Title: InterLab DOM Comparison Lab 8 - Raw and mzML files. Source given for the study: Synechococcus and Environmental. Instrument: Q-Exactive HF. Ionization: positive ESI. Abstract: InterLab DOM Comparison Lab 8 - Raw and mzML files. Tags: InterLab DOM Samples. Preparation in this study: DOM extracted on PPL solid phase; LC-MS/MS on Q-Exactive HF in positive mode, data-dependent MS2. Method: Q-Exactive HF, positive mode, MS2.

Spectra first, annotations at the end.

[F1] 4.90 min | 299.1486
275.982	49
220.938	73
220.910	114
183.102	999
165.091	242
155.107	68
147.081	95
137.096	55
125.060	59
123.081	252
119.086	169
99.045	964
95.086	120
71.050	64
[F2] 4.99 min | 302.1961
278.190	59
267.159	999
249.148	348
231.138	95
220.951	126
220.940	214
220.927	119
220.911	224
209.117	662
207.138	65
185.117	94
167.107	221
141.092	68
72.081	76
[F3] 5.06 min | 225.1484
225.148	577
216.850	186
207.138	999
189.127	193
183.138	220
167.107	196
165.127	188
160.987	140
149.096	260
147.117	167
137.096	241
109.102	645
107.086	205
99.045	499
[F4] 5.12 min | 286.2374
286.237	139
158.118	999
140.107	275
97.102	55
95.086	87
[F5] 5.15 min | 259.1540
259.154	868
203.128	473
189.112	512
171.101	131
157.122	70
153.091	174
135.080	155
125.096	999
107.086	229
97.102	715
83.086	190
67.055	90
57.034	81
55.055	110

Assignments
F1 (299.1486): Likely formula C15H22O6 ([M+H]+, ion C15H23O6+). Estimated probability 0.90.
F2 (302.1961): The ion is C15H28NO5+. Estimated probability 0.95.
F3 (225.1484): The ion is C13H21O3+.
F4 (286.2374): Likely formula C16H31NO3 ([M+H]+, ion C16H32NO3+). Estimated probability 0.76.
F5 (259.1540): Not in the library, but it fragments like Diethyl 2-methyl-3-oxosuccinate (CCOC(=O)C(=O)C(C)C(=O)OCC) offset by +56.0626 = +C4H8. Formula C13H22O5, [M+H]+. The scaffold is a hypothesis.
